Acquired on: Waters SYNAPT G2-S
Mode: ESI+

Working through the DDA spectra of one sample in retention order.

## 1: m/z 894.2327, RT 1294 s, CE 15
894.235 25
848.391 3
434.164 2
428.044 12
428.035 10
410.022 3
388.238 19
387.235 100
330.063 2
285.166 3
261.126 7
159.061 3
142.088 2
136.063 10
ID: Ion C29H51N7O17P3S+, likely [M+H]+ of C29H50N7O17P3S; structure open. Estimated probability 0.93.
Ranked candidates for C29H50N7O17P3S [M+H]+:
  octanoyl-CoA, CCCCCCCC(=O)SCCNC(=O)CCNC(=O)C(O)C(C)(C)COP(=O)(O)OP(=O)(O)OCC1OC(n2cnc3c(N)ncnc32)C(O)C1OP(=O)(O)O, p=0.52
  CCCCCC(C)C(=O)SCCNC(=O)CCNC(=O)C(O)C(C)(C)COP(=O)(O)OP(=O)(O)OCC1OC(n2cnc3c(N)ncnc32)C(O)C1OP(=O)(O)O, p=0.05
  Valproyl-CoA, CCCC(CCC)C(=O)SCCNC(=O)CCNC(=O)C(O)C(C)(C)COP(=O)(O)OP(=O)(O)OCC1OC(n2cnc3c(N)ncnc32)C(O)C1OP(=O)(O)O, p=0.04
  CC(CC(C)(C)C)C(=O)SCCNC(=O)CCNC(=O)C(O)C(C)(C)COP(=O)(O)OP(=O)(O)OCC1OC(n2cnc3c(N)ncnc32)C(O)C1OP(=O)(O)O, p=0.04
  CC(C)CCCCC(=O)SCCNC(=O)CCNC(=O)C(O)C(C)(C)COP(=O)(O)OP(=O)(O)OCC1OC(n2cnc3c(N)ncnc32)C(O)C1OP(=O)(O)O, p=0.04
  none of these, p=0.31

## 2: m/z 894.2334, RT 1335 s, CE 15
894.231 36 C29H51N7O17P3S+ precursor
430.044 4
428.040 21
389.233 10
388.238 19
387.235 100
261.130 6
243.120 3
184.102 3
159.059 5 C6H11N2OS+
136.066 6
136.061 4
99.056 3
82.033 3
ID: Composition C29H51N7O17P3S+; not identified further. Estimated probability 0.96.

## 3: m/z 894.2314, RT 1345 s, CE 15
894.236 41
816.417 4
638.901 4
428.042 24
415.351 8
389.226 4
388.238 28
387.235 100
341.094 7
285.163 7
261.131 8
159.060 5
136.063 10
99.057 7 C4H7N2O+
ID: Ion C29H51N7O17P3S+, likely [M+H]+ of C29H50N7O17P3S; structure open. Estimated probability 0.91.
Ranked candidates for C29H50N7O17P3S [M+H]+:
  octanoyl-CoA, CCCCCCCC(=O)SCCNC(=O)CCNC(=O)C(O)C(C)(C)COP(=O)(O)OP(=O)(O)OCC1OC(n2cnc3c(N)ncnc32)C(O)C1OP(=O)(O)O, p=0.52
  CCCCCC(C)C(=O)SCCNC(=O)CCNC(=O)C(O)C(C)(C)COP(=O)(O)OP(=O)(O)OCC1OC(n2cnc3c(N)ncnc32)C(O)C1OP(=O)(O)O, p=0.05
  Valproyl-CoA, CCCC(CCC)C(=O)SCCNC(=O)CCNC(=O)C(O)C(C)(C)COP(=O)(O)OP(=O)(O)OCC1OC(n2cnc3c(N)ncnc32)C(O)C1OP(=O)(O)O, p=0.04
  CC(CC(C)(C)C)C(=O)SCCNC(=O)CCNC(=O)C(O)C(C)(C)COP(=O)(O)OP(=O)(O)OCC1OC(n2cnc3c(N)ncnc32)C(O)C1OP(=O)(O)O, p=0.04
  CC(C)CCCCC(=O)SCCNC(=O)CCNC(=O)C(O)C(C)(C)COP(=O)(O)OP(=O)(O)OCC1OC(n2cnc3c(N)ncnc32)C(O)C1OP(=O)(O)O, p=0.04
  none of these, p=0.31

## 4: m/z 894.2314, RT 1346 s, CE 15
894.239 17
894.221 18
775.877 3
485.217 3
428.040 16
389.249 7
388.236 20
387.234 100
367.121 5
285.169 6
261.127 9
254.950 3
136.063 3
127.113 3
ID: Ion C29H51N7O17P3S+, likely [M+H]+ of C29H50N7O17P3S; structure open. Estimated probability 0.92.
Ranked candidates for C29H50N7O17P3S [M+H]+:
  octanoyl-CoA, CCCCCCCC(=O)SCCNC(=O)CCNC(=O)C(O)C(C)(C)COP(=O)(O)OP(=O)(O)OCC1OC(n2cnc3c(N)ncnc32)C(O)C1OP(=O)(O)O, p=0.52
  CCCCCC(C)C(=O)SCCNC(=O)CCNC(=O)C(O)C(C)(C)COP(=O)(O)OP(=O)(O)OCC1OC(n2cnc3c(N)ncnc32)C(O)C1OP(=O)(O)O, p=0.05
  Valproyl-CoA, CCCC(CCC)C(=O)SCCNC(=O)CCNC(=O)C(O)C(C)(C)COP(=O)(O)OP(=O)(O)OCC1OC(n2cnc3c(N)ncnc32)C(O)C1OP(=O)(O)O, p=0.04
  CC(CC(C)(C)C)C(=O)SCCNC(=O)CCNC(=O)C(O)C(C)(C)COP(=O)(O)OP(=O)(O)OCC1OC(n2cnc3c(N)ncnc32)C(O)C1OP(=O)(O)O, p=0.04
  CC(C)CCCCC(=O)SCCNC(=O)CCNC(=O)C(O)C(C)(C)COP(=O)(O)OP(=O)(O)OCC1OC(n2cnc3c(N)ncnc32)C(O)C1OP(=O)(O)O, p=0.04
  none of these, p=0.31

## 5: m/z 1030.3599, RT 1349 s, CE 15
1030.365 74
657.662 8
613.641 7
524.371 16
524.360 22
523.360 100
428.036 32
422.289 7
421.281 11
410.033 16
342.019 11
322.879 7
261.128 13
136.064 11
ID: Tentative: Linoleoyl-CoA (C39H66N7O17P3S, [M+H]+), CCCCCC=CCC=CCCCCCCCC(=O)SCCN=C(O)CCN=C(O)C(O)C(C)(C)COP(=O)(O)OP(=O)(O)OCC1OC(n2cnc3c(N)ncnc32)C(O)C1OP(=O)(O)O, or a close isomer. Chain, branch and double-bond positions are not determined.
